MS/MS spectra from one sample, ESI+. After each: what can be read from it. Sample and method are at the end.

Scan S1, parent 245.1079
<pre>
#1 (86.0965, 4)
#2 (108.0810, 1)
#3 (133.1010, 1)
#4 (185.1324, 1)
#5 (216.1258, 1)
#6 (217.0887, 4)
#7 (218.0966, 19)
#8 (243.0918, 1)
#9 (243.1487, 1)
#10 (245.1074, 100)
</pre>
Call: Ion C17H13N2+, likely [M+H]+ of C17H12N2; structure open. (p = 0.92). Elutes at 3.9 min.

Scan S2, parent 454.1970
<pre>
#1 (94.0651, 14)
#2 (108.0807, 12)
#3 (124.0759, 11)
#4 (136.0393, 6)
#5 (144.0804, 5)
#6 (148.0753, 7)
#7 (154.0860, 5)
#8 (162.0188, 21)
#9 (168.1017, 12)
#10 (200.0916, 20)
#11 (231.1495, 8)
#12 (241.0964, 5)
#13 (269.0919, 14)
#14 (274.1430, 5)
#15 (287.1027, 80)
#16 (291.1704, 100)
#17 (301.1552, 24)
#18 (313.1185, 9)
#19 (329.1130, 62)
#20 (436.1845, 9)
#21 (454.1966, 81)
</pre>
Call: Fragments: 329.1130 C17H17N2O5+, 301.1552 C17H21N2O3+, 291.1704 C16H23N2O3+, 287.1027 C15H15N2O4+. Ion C24H28N3O6+, likely [M+H]+ of C24H27N3O6; structure open. (p = 0.74). Elutes at 4.0 min.
Possible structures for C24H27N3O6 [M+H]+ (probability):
- COC(=O)CC1CCC2C(COc3ccc(NC(=O)Nc4ccccc4)cc3C(=O)N2C)O1 (in silico), p=12%
- CC(NC(=O)CC1C=CC(NC(=O)Nc2ccc3c(c2)OCO3)C(CO)O1)c1ccccc1, p=10%
- not listed, p=78%

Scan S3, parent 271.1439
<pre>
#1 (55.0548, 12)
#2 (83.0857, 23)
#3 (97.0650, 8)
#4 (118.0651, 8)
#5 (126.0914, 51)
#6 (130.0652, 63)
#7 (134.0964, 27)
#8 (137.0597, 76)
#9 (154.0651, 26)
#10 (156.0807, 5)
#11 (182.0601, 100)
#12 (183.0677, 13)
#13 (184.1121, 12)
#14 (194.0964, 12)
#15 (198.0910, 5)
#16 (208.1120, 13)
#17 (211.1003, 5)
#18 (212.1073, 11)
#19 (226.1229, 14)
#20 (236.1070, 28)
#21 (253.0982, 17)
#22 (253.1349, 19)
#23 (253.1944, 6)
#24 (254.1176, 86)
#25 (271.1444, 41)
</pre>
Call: Fragment formulas: 254.1176 C16H16NO2+, 182.0601 C12H8NO+, 137.0597 C8H9O2+. Ion C16H19N2O2+, likely [M+H]+ of C16H18N2O2; structure open. (p = 0.82). Elutes at 4.0 min.
Possible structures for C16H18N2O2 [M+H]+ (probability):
- CCC1C2NC(=O)CC1C(O)c1[nH]c3ccccc3c12, p=6%
- CCC1Cc2c([nH]c3ccccc23)C(=O)C1CC(N)=O, p=4%
- not listed, p=90%

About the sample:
Source given for the study: environmental samples
Mass spectrometer: Q Exactive
Preparation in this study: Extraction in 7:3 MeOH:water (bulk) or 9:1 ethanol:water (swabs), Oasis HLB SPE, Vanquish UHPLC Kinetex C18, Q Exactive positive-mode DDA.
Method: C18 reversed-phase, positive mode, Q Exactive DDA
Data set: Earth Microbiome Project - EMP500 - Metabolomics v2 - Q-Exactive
